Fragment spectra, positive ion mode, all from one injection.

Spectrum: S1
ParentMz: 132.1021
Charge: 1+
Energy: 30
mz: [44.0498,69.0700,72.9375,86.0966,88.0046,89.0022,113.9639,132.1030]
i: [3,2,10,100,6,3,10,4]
label: [null,null,null,"C5H12N+ (CH2O2 lost)",null,null,null,"C6H14NO2+ (precursor)"]
Result: C6H14NO2+; most likely C6H13NO2 as [M+H]+. No structure assigned. Confidence 0.96. It comes off at 2.0 min.
Candidates for C6H13NO2 [M+H]+, with the chance of each: Leucine, CC(C)CC(N)C(=O)O, p=0.13 | Isoleucine, CCC(C)C(N)C(=O)O, p=0.06 | Norleucine, CCCCC(N)C(=O)O, p=0.04 | something else, p=0.77

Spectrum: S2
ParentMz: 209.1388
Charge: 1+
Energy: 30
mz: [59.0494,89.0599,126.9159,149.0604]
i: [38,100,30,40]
label: ["C3H7O+","C4H9O2+",null,null]
Result: Ion formula C9H21O5+; adduct and structure open. Confidence 1.00. It comes off at 2.0 min.
Candidates for C9H20O5 [M+H]+, with the chance of each: COCCOCCOCCOCCO, p=0.21 | something else, p=0.79

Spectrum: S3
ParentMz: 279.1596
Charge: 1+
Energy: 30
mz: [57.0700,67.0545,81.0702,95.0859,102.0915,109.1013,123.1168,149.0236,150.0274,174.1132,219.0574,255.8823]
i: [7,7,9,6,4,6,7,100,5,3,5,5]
label: ["C4H9+","C5H7+","C6H9+","C7H11+",null,"C8H13+","C9H15+","C8H5O3+",null,null,null,null]
Result: Tentative: Dibutyl phthalate (C16H22O4, [M+H]+), CCCCOC(=O)c1ccccc1C(=O)OCCCC, or a close isomer. Alternative with the same formula: Diisobutyl phthalate (CC(C)COC(=O)c1ccccc1C(=O)OCC(C)C). It comes off at 2.0 min.

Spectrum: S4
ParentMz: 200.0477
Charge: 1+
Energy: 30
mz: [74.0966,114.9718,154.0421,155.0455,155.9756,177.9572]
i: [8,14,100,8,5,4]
label: [null,null,"C8H9ClN+ (CH2O2 lost)",null,null,null]
Result: C9H11ClNO2+; most likely C9H10ClNO2 as [M+H]+. No structure assigned. Confidence 1.00. It comes off at 2.0 min.
Candidates for C9H10ClNO2 [M+H]+, with the chance of each: Fenclonine, NC(Cc1ccc(Cl)cc1)C(=O)O, p=0.25 | 3-chloro-phenylalanine, NC(Cc1cccc(Cl)c1)C(=O)O, p=0.13 | 2-Chloro-phenylalanine, NC(Cc1ccccc1Cl)C(=O)O, p=0.08 | something else, p=0.54

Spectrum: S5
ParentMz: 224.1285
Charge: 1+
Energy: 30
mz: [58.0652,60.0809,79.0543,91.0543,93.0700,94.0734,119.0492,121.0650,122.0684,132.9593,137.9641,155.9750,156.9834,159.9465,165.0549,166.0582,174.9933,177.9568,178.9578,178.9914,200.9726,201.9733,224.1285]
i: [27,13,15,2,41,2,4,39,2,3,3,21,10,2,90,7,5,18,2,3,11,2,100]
label: ["C3H8N+","C3H10N+","C6H7+",null,"C7H9+",null,null,"C8H9O+",null,null,null,null,null,null,"C9H9O3+ (C3H9N lost)",null,null,null,null,null,null,null,"C12H18NO3+ (precursor)"]
Result: Ion formula C12H18NO3+; adduct and structure open. Confidence 1.00. It comes off at 2.0 min.

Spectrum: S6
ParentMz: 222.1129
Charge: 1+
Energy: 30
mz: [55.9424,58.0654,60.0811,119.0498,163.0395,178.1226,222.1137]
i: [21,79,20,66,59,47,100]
label: [null,"C3H8N+","C3H10N+","C8H7O+","C9H7O3+ (C3H9N lost)","C11H16NO+ (CO2 lost)","C12H16NO3+ (precursor)"]
Result: Ion formula C12H16NO3+; adduct and structure open. Confidence 1.00. It comes off at 2.1 min.
Candidates for C12H16NO3 [M]+, with the chance of each: C[N+](C)(C)CC(=O)c1ccc(C(=O)O)cc1 (in silico), p=0.09 | C[N+](C)(C)C(C(=O)O)C(=O)c1ccccc1 (in silico), p=0.07 | something else, p=0.84

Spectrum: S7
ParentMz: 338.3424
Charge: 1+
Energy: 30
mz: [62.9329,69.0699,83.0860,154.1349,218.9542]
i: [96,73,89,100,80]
label: [null,"C5H9+","C6H11+",null,null]
Result: Ion formula C22H44NO+; adduct and structure open. Confidence 0.94. It comes off at 2.1 min.

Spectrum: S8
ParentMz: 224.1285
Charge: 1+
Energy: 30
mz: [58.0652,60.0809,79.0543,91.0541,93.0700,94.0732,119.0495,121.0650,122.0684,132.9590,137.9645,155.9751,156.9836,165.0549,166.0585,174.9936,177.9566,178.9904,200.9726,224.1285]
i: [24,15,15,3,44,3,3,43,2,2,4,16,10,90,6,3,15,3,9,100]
label: ["C3H8N+","C3H10N+","C6H7+",null,"C7H9+",null,null,"C8H9O+",null,null,null,null,null,"C9H9O3+ (C3H9N lost)",null,null,null,null,null,"C12H18NO3+ (precursor)"]
Result: Ion formula C12H18NO3+; adduct and structure open. Confidence 1.00. It comes off at 2.1 min.

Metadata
Mass spectrometer: Thermo Orbitrap Exploris 120
Treatment: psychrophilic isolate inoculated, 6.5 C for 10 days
Group: psychrophile
Material: sterilized milk culture
Method: positive ion mode
Strain: isolate A40
This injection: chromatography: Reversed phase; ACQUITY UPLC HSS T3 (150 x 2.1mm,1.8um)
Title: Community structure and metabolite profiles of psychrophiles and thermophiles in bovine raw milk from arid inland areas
